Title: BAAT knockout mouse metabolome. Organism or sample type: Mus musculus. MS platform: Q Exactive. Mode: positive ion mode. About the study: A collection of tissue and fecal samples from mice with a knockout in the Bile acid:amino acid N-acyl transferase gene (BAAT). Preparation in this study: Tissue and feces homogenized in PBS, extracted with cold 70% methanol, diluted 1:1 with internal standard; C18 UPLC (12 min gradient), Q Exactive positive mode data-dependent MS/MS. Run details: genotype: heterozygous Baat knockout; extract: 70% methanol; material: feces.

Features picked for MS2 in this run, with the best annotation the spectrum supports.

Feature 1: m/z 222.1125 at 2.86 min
58.0653 , 66 C3H8N+
59.0731 , 9
60.0808 , 6 C3H10N+
61.0106 , 3
91.0491 , 5
91.0648 , 11
91.8645 , 3
107.0491 , 10 C7H7O+
118.0413 , 19 C8H6O+•
119.0491 , 47 C8H7O+
134.0599 , 6 C8H8NO+ loss of C4H8O2
135.0439 , 37 C8H7O2+ loss of C4H9NO
163.0386 , 28 C9H7O3+ loss of C3H9N
178.1223 , 34 C11H16NO+ loss of CO2
222.1121 , 100 precursor
ID: The ion is C12H16NO3+.

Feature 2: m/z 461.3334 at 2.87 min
55.0544 , 2
69.0699 , 6 C5H9+
70.0651 , 5 C4H8N+
72.0807 , 12 C4H10N+
73.9057 , 2
81.9676 , 2
84.0442 , 6 C4H6NO+
84.0806 , 6 C5H10N+
86.0963 , 100 C5H12N+
110.0709 , 4 C5H8N3+
118.0863 , 3
231.1702 , 35 C11H23N2O3+
347.3130 , 2
ID: The ion is C22H45N4O6+. Likely class: Carboxylic acids and derivatives.
Chance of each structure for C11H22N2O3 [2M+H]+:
  H-Ile-Val-OH, CCC(C)C(N)C(=O)NC(C(=O)O)C(C)C 0.30
  Leucylvaline, CC(C)CC(N)C(=O)NC(C(=O)O)C(C)C 0.12
  other 0.58

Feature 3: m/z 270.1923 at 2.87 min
59.8879 , 1
60.0556 , 3
70.0650 , 8 C4H8N+
71.0491 , 3
72.0805 , 1
85.0395 , 4 C3H5N2O+
86.0963 , 11 C5H12N+
95.9196 , 1
96.0808 , 1
98.0600 , 29 C5H8NO+
110.0599 , 3
110.0712 , 2
112.0865 , 2
113.1069 , 3 C6H13N2+
125.9953 , 1
127.1150 , 1
138.1277 , 7 C9H16N+
141.1021 , 7 C7H13N2O+
166.1224 , 7 C10H16NO+
182.1650 , 1
183.1492 , 40 C10H19N2O+ loss of C2H5N3O
210.1614 , 2
211.1438 , 74 C11H19N2O2+ loss of CH5N3
228.1699 , 1
253.1653 , 8 C12H21N4O2+ loss of NH3
270.1920 , 100 precursor
ID: C12H24N5O2+; most likely C12H23N5O2 as [M+H]+. No structure assigned. Likely class: Carboxylic acids and derivatives.
Chance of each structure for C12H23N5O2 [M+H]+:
  cyclo(L-Leu-Arg), CC(C)CC1NC(=O)C(CCCNC(=N)N)NC1=O 0.44
  CCC(C)C1NC(=O)C(CCCNC(=N)N)NC1=O (in silico) 0.07
  other 0.49

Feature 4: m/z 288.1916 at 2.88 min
53.0389 , 3
55.0545 , 10 C4H7+
61.0868 , 2
70.0650 , 4 C4H8N+
72.0807 , 100 C4H10N+
81.0334 , 5 C5H5O+
84.0805 , 3
86.0963 , 81 C5H12N+
108.0445 , 2
109.0283 , 6 C6H5O2+
112.0756 , 4
119.9277 , 2
126.0547 , 2
150.0548 , 7 C8H8NO2+
171.1491 , 2
185.1647 , 40 C10H21N2O+
189.1231 , 11 C8H17N2O3+ loss of C5H9NO
199.1433 , 3
213.1592 , 25 C11H21N2O2+ loss of C2H5NO2
ID: C13H26N3O4+; most likely C13H25N3O4 as [M+H]+. No structure assigned. Likely class: Polypeptides.
Chance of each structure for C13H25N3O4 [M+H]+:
  Val-Ile-Gly, CCC(C)C(NC(=O)C(N)C(C)C)C(=O)NCC(=O)O 0.06
  Val-Leu-Gly, CC(C)CC(NC(=O)C(N)C(C)C)C(=O)NCC(=O)O 0.04
  other 0.90

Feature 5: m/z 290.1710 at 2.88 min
56.0498 , 6 C3H6N+
58.0652 , 6 C3H8N+
60.0446 , 29 C2H6NO+
68.9772 , 3
69.0448 , 4 C3H5N2+
69.0696 , 4
70.0651 , 7 C4H8N+
72.0807 , 12 C4H10N+
74.0600 , 44 C3H8NO+
86.0600 , 25 C4H8NO+
86.0964 , 100 C5H12N+
87.0552 , 12 C3H7N2O+
87.0998 , 3
96.0442 , 13 C5H6NO+
113.0709 , 25 C5H9N2O+
131.0815 , 76 C5H11N2O2+
132.1019 , 41 C6H14NO2+
141.0664 , 3
143.1176 , 6 C7H15N2O+
156.0771 , 5 C6H10N3O2+
159.0763 , 59 C6H11N2O3+
173.1284 , 6 C8H17N2O2+
201.1223 , 4
203.1382 , 5 C9H19N2O3+ loss of C3H5NO2
233.1500 , 5 C10H21N2O4+ loss of C2H3NO
272.1599 , 10 C12H22N3O4+ loss of H2O
ID: C12H24N3O5+; most likely C12H23N3O5 as [M+H]+. No structure assigned. Likely class: Carboxylic acids and derivatives.
Chance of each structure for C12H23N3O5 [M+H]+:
  Gly-Thr-Leu, CC(C)CC(NC(=O)C(NC(=O)CN)C(C)O)C(=O)O 0.15
  Gly-Thr-Ile, CCC(C)C(NC(=O)C(NC(=O)CN)C(C)O)C(=O)O 0.03
  other 0.82
